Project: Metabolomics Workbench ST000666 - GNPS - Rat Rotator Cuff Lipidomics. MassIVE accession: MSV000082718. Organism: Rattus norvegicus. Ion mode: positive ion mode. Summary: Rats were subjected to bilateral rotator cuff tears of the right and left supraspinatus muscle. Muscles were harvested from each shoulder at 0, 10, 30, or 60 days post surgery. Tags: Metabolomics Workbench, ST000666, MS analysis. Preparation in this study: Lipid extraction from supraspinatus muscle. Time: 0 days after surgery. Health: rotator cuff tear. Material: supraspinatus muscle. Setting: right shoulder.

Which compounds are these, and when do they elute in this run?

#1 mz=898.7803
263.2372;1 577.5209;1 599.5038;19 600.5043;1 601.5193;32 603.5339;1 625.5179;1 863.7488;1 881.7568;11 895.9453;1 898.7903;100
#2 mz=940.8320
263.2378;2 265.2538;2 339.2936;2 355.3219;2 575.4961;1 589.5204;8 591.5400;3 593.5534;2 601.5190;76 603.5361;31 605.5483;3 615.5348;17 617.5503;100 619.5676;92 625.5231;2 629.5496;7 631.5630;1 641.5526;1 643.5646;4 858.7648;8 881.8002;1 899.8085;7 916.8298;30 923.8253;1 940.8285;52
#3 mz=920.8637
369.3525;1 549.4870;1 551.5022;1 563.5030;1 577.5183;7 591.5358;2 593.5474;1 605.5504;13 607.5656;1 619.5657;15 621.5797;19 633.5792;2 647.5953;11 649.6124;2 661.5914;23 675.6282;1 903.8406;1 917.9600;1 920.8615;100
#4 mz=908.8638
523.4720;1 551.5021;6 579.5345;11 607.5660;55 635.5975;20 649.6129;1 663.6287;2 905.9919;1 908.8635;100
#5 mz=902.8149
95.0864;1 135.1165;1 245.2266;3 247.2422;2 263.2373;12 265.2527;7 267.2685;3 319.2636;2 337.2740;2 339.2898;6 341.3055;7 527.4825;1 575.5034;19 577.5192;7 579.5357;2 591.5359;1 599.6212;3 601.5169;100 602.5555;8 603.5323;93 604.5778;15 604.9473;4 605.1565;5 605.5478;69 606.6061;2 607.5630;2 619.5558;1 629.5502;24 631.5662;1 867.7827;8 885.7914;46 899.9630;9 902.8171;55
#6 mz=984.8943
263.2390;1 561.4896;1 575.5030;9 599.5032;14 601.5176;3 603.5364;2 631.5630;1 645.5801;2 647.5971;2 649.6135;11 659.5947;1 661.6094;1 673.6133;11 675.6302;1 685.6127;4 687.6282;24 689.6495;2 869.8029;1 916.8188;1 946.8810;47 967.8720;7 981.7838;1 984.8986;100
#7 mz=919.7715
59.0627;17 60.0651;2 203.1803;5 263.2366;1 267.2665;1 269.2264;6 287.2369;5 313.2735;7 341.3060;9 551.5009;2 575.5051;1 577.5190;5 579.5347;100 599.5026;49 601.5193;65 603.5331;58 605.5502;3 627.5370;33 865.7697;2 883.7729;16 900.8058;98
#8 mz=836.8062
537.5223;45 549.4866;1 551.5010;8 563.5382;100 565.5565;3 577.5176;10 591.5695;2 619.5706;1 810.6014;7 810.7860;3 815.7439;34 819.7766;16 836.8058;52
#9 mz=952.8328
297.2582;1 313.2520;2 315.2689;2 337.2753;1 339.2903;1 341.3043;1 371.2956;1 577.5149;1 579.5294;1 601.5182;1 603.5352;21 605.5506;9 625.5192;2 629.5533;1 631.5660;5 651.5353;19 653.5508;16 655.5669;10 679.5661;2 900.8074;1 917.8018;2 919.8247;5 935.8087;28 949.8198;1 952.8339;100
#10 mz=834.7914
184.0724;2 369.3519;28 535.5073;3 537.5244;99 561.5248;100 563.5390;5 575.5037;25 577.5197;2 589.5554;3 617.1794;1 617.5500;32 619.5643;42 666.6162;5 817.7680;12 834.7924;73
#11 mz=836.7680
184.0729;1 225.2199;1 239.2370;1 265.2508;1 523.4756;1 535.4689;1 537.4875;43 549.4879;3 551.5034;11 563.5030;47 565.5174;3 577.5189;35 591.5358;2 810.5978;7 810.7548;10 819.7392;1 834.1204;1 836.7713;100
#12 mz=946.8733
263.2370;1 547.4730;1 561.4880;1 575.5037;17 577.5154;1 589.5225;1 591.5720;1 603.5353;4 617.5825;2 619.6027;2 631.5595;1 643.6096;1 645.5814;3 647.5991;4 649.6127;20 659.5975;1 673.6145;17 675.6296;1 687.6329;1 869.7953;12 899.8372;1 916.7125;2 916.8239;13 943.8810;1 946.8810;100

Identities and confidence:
1 (898.7803): C57H104NO6+; most likely C57H100O6 as [M+NH4]+. No structure assigned. Retention 11.4 min.
Annotated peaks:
  599.5038 C39H67O4+
  601.5193 C39H69O4+
  603.5339 C39H71O4+
  881.7568 C57H101O6+ (loss of NH3)
  898.7903 C57H104NO6+ (precursor)
2 (940.8320): C60H110NO6+; most likely C60H106O6 as [M+NH4]+. No structure assigned. Likely class: Glycerolipids. Retention 10.7 min.
Annotated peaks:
  589.5204 C38H69O4+
  601.5190 C39H69O4+
  603.5361 C39H71O4+
  615.5348 C40H71O4+
  617.5503 C40H73O4+
  619.5676 C40H75O4+
  629.5496 C41H73O4+
  643.5646 C42H75O4+
  899.8085 C58H107O6+ (loss of C2H3N)
  940.8285 C60H110NO6+ (precursor)
3 (920.8637): Level 3: TG 55:1 | C58H110O6 | [M+NH4]+. Retention 11.1 min.
Annotated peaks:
  549.4870 C35H65O4+
  577.5183 C37H69O4+
  591.5358 C38H71O4+
  593.5474 C38H73O4+
  605.5504 C39H73O4+
  607.5656 C39H75O4+
  619.5657 C40H75O4+
  621.5797 C40H77O4+
  633.5792 C41H77O4+
  647.5953 C42H79O4+
  649.6124 C42H81O4+
  675.6282 C44H83O4+
  920.8615 C58H114NO6+ (precursor)
4 (908.8638): triacylglycerol; TG 54:0; C57H110O6; [M+NH4]+. Sum composition; the individual chains are not resolved. Retention 11.2 min.
Annotated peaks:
  551.5021 C35H67O4+
  579.5345 C37H71O4+
  607.5660 C39H75O4+
  635.5975 C41H79O4+
  908.8635 C57H114NO6+ (precursor)
5 (902.8149): Level 3: TG 54:3 | C57H104O6 | [M+NH4]+. Retention 10.6 min.
Annotated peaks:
  263.2373 C18H31O+
  265.2527 C18H33O+
  339.2898 C21H39O3+
  341.3055 C21H41O3+
  575.5034 C37H67O4+
  577.5192 C37H69O4+
  601.5169 C39H69O4+
  603.5323 C39H71O4+
  605.5478 C39H73O4+
  629.5502 C41H73O4+
  867.7827 C57H103O5+ (loss of H2O + NH3)
  885.7914 C57H105O6+ (loss of NH3)
  902.8171 C57H108NO6+ (precursor)
6 (984.8943): Composition C63H118NO6+; not identified further. Retention 11.2 min.
Annotated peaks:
  575.5030 C37H67O4+
  599.5032 C39H67O4+
  601.5176 C39H69O4+
  603.5364 C39H71O4+
  647.5971 C42H79O4+
  649.6135 C42H81O4+
  673.6133 C44H81O4+
  685.6127 C45H81O4+
  687.6282 C45H83O4+
  946.8810 C60H116NO6+ (loss of C3H2)
  967.8720 C63H115O6+ (loss of NH3)
  984.8986 C63H118NO6+ (precursor)
7 (919.7715): Tentative composition C58H104NaO6+. Retention 10.5 min.
Annotated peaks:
  203.1803 C15H23+
  269.2264 C20H29+
  287.2369 C20H31O+
  313.2735 C19H37O3+
  341.3060 C21H41O3+
  627.5370 C41H71O4+
8 (836.8062): Tentative composition C53H106NO5+. Retention 10.9 min.
Annotated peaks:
  537.5223 C35H69O3+
  551.5010 C35H67O4+
  563.5382 C37H71O3+
  819.7766 C53H103O5+ (loss of NH3)
  836.8058 C53H106NO5+ (precursor)
9 (952.8328): [M+NH4]+ of TG 58:6, C61H106O6 (rule-based lipid annotation). Retention 10.6 min.
Annotated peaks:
  313.2520 C22H33O+
  315.2689 C22H35O+
  339.2903 C21H39O3+
  341.3043 C21H41O3+
  603.5352 C39H71O4+
  605.5506 C39H73O4+
  625.5192 C41H69O4+
  631.5660 C41H75O4+
  651.5353 C43H71O4+
  653.5508 C43H73O4+
  655.5669 C43H75O4+
  679.5661 C45H75O4+
  935.8087 C61H107O6+ (loss of NH3)
  952.8339 C61H110NO6+ (precursor)
10 (834.7914): C53H104NO5+; most likely C53H100O5 as [M+NH4]+. No structure assigned. Retention 10.7 min.
Annotated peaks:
  369.3519 C27H45+
  537.5244 C35H69O3+
  561.5248 C37H69O3+
  563.5390 C37H71O3+
  619.5643 C40H75O4+
  817.7680 C53H101O5+ (loss of NH3)
  834.7924 C53H104NO5+ (precursor)
11 (836.7680): Composition C52H102NO6+; not identified further. Retention 10.4 min.
Annotated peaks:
  537.4875 C34H65O4+
  549.4879 C35H65O4+
  551.5034 C35H67O4+
  563.5030 C36H67O4+
  565.5174 C36H69O4+
  577.5189 C37H69O4+
  591.5358 C38H71O4+
  810.7548 C50H100NO6+ (loss of C2H2)
  836.7713 C52H102NO6+ (precursor)
12 (946.8733): C60H116NO6+; most likely C60H112O6 as [M+NH4]+. No structure assigned. Retention 11.2 min.
Annotated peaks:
  561.4880 C36H65O4+
  575.5037 C37H67O4+
  603.5353 C39H71O4+
  619.6027 C41H79O3+
  645.5814 C42H77O4+
  647.5991 C42H79O4+
  649.6127 C42H81O4+
  673.6145 C44H81O4+
  675.6296 C44H83O4+
  869.7953 C57H105O5+ (loss of C3H11NO)
  946.8810 C60H116NO6+ (precursor)
